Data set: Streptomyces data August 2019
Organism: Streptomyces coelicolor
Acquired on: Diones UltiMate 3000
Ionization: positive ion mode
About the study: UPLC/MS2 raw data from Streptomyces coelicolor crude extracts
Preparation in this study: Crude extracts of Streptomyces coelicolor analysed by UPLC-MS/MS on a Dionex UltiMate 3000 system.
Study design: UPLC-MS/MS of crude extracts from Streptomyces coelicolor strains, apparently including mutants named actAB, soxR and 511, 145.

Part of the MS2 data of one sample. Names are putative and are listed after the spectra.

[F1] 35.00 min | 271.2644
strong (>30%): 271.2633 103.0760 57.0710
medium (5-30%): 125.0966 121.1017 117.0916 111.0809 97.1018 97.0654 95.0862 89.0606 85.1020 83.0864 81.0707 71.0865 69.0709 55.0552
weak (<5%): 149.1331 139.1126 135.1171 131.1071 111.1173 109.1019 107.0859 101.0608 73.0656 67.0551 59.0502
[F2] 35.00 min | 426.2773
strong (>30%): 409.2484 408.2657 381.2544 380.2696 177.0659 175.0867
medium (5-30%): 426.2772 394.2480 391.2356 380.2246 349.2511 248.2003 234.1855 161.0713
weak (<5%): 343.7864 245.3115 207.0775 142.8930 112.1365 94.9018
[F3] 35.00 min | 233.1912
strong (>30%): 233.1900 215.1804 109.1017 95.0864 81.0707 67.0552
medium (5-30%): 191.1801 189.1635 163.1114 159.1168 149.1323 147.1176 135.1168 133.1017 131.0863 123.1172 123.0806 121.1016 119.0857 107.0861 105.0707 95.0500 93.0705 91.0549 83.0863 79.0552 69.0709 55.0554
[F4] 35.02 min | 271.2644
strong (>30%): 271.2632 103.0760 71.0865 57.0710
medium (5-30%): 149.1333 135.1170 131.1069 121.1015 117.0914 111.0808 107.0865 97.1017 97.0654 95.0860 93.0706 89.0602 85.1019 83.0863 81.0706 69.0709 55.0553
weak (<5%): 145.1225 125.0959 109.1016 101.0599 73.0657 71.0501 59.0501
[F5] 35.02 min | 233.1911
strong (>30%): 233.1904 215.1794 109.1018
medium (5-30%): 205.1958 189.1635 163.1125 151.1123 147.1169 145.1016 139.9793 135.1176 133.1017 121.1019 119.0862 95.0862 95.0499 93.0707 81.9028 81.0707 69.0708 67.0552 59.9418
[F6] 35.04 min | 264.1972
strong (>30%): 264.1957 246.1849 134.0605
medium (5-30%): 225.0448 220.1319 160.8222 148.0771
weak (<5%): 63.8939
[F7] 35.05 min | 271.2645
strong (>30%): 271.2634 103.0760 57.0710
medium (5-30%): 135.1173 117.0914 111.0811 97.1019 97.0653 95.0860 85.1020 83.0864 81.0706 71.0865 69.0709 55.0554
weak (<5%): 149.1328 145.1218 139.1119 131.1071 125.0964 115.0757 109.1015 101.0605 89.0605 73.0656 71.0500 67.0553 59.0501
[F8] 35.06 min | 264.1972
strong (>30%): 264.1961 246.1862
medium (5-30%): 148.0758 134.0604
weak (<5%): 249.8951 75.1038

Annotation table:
F1 (271.2644): Ion C17H35O2+, likely [M+H]+ of C17H34O2; structure open.
Ranked candidates for C17H34O2 [M+H]+: Methyl hexadecanoate, CCCCCCCCCCCCCCCC(=O)OC (38%); none of these (62%)
Assigned peaks: m/z 271.2633 C17H35O2+ precursor; m/z 149.1331 C11H17+ (loss of C6H18O2); m/z 139.1126 C9H15O+ (loss of C8H20O); m/z 135.1171 C10H15+ (loss of C7H20O2); m/z 131.1071 C7H15O2+ (loss of C10H20); m/z 125.0966 C8H13O+ (loss of C9H22O); m/z 121.1017 C9H13+ (loss of C8H22O2); m/z 117.0916 C6H13O2+ (loss of C11H22); m/z 111.1173 C8H15+ (loss of C9H20O2); m/z 111.0809 C7H11O+ (loss of C10H24O); m/z 109.1019 C8H13+ (loss of C9H22O2); m/z 107.0859 C8H11+ (loss of C9H24O2); m/z 103.0760 C5H11O2+ (loss of C12H24); m/z 101.0608 C5H9O2+ (loss of C12H26); m/z 97.1018 C7H13+ (loss of C10H22O2); m/z 97.0654 C6H9O+ (loss of C11H26O); m/z 95.0862 C7H11+ (loss of C10H24O2); m/z 85.1020 C6H13+ (loss of C11H22O2); m/z 83.0864 C6H11+ (loss of C11H24O2); m/z 81.0707 C6H9+ (loss of C11H26O2); m/z 73.0656 C4H9O+ (loss of C13H26O); m/z 71.0865 C5H11+; m/z 69.0709 C5H9+; m/z 67.0551 C5H7+; m/z 59.0502 C3H7O+; m/z 57.0710 C4H9+; m/z 55.0552 C4H7+
F2 (426.2773): Unassigned.
F3 (233.1912): The ion is C16H25O+.
Assigned peaks: m/z 233.1900 C16H25O+ precursor; m/z 215.1804 C16H23+ (loss of H2O); m/z 191.1801 C14H23+ (loss of C2H2O); m/z 159.1168 C12H15+ (loss of C4H10O); m/z 147.1176 C11H15+ (loss of C5H10O); m/z 135.1168 C10H15+ (loss of C6H10O); m/z 133.1017 C10H13+ (loss of C6H12O); m/z 131.0863 C10H11+ (loss of C6H14O); m/z 123.1172 C9H15+ (loss of C7H10O); m/z 123.0806 C8H11O+ (loss of C8H14); m/z 121.1016 C9H13+ (loss of C7H12O); m/z 119.0857 C9H11+ (loss of C7H14O); m/z 109.1017 C8H13+ (loss of C8H12O); m/z 107.0861 C8H11+ (loss of C8H14O); m/z 105.0707 C8H9+ (loss of C8H16O); m/z 95.0864 C7H11+ (loss of C9H14O); m/z 95.0500 C6H7O+ (loss of C10H18); m/z 93.0705 C7H9+ (loss of C9H16O); m/z 91.0549 C7H7+ (loss of C9H18O); m/z 83.0863 C6H11+ (loss of C10H14O); m/z 81.0707 C6H9+ (loss of C10H16O); m/z 79.0552 C6H7+ (loss of C10H18O); m/z 69.0709 C5H9+ (loss of C11H16O); m/z 67.0552 C5H7+ (loss of C11H18O); m/z 55.0554 C4H7+ (loss of C12H18O)
F4 (271.2644): Ion C17H35O2+, likely [M+H]+ of C17H34O2; structure open. Estimated probability 0.99.
Ranked candidates for C17H34O2 [M+H]+: Methyl hexadecanoate, CCCCCCCCCCCCCCCC(=O)OC (38%); none of these (62%)
Assigned peaks: m/z 271.2632 C17H35O2+ precursor; m/z 149.1333 C11H17+ (loss of C6H18O2); m/z 145.1225 C8H17O2+ (loss of C9H18); m/z 135.1170 C10H15+ (loss of C7H20O2); m/z 131.1069 C7H15O2+ (loss of C10H20); m/z 125.0959 C8H13O+ (loss of C9H22O); m/z 121.1015 C9H13+ (loss of C8H22O2); m/z 117.0914 C6H13O2+ (loss of C11H22); m/z 111.0808 C7H11O+ (loss of C10H24O); m/z 109.1016 C8H13+ (loss of C9H22O2); m/z 107.0865 C8H11+ (loss of C9H24O2); m/z 103.0760 C5H11O2+ (loss of C12H24); m/z 101.0599 C5H9O2+ (loss of C12H26); m/z 97.1017 C7H13+ (loss of C10H22O2); m/z 97.0654 C6H9O+ (loss of C11H26O); m/z 95.0860 C7H11+ (loss of C10H24O2); m/z 93.0706 C7H9+ (loss of C10H26O2); m/z 85.1019 C6H13+ (loss of C11H22O2); m/z 83.0863 C6H11+ (loss of C11H24O2); m/z 81.0706 C6H9+ (loss of C11H26O2); m/z 73.0657 C4H9O+ (loss of C13H26O); m/z 71.0865 C5H11+; m/z 71.0501 C4H7O+; m/z 69.0709 C5H9+; m/z 59.0501 C3H7O+; m/z 57.0710 C4H9+; m/z 55.0553 C4H7+
F5 (233.1911): The ion is C16H25O+.
Assigned peaks: m/z 233.1904 C16H25O+ precursor; m/z 205.1958 C15H25+ (loss of CO); m/z 163.1125 C11H15O+ (loss of C5H10); m/z 151.1123 C10H15O+ (loss of C6H10); m/z 147.1169 C11H15+ (loss of C5H10O); m/z 145.1016 C11H13+ (loss of C5H12O); m/z 135.1176 C10H15+ (loss of C6H10O); m/z 133.1017 C10H13+ (loss of C6H12O); m/z 121.1019 C9H13+ (loss of C7H12O); m/z 119.0862 C9H11+ (loss of C7H14O); m/z 109.1018 C8H13+ (loss of C8H12O); m/z 95.0862 C7H11+ (loss of C9H14O); m/z 95.0499 C6H7O+ (loss of C10H18); m/z 93.0707 C7H9+ (loss of C9H16O); m/z 81.0707 C6H9+ (loss of C10H16O); m/z 69.0708 C5H9+ (loss of C11H16O); m/z 67.0552 C5H7+ (loss of C11H18O)
F6 (264.1972): No annotation.
F7 (271.2645): Ion C17H35O2+, likely [M+H]+ of C17H34O2; structure open.
Ranked candidates for C17H34O2 [M+H]+: Methyl hexadecanoate, CCCCCCCCCCCCCCCC(=O)OC (38%); none of these (62%)
Assigned peaks: m/z 271.2634 C17H35O2+ precursor; m/z 149.1328 C11H17+ (loss of C6H18O2); m/z 139.1119 C9H15O+ (loss of C8H20O); m/z 135.1173 C10H15+ (loss of C7H20O2); m/z 131.1071 C7H15O2+ (loss of C10H20); m/z 125.0964 C8H13O+ (loss of C9H22O); m/z 117.0914 C6H13O2+ (loss of C11H22); m/z 115.0757 C6H11O2+ (loss of C11H24); m/z 111.0811 C7H11O+ (loss of C10H24O); m/z 109.1015 C8H13+ (loss of C9H22O2); m/z 103.0760 C5H11O2+ (loss of C12H24); m/z 101.0605 C5H9O2+ (loss of C12H26); m/z 97.1019 C7H13+ (loss of C10H22O2); m/z 97.0653 C6H9O+ (loss of C11H26O); m/z 95.0860 C7H11+ (loss of C10H24O2); m/z 85.1020 C6H13+ (loss of C11H22O2); m/z 83.0864 C6H11+ (loss of C11H24O2); m/z 81.0706 C6H9+ (loss of C11H26O2); m/z 73.0656 C4H9O+ (loss of C13H26O); m/z 71.0865 C5H11+; m/z 71.0500 C4H7O+; m/z 69.0709 C5H9+; m/z 67.0553 C5H7+; m/z 59.0501 C3H7O+; m/z 57.0710 C4H9+; m/z 55.0554 C4H7+
F8 (264.1972): Ion C16H26NO2+, likely [M+H]+ of C16H25NO2; structure open. Estimated probability 0.95.
Assigned peaks: m/z 264.1961 C16H26NO2+ precursor; m/z 246.1862 C16H24NO+ (loss of H2O); m/z 148.0758 C9H10NO+ (loss of C7H16O); m/z 134.0604 C8H8NO+ (loss of C8H18O)
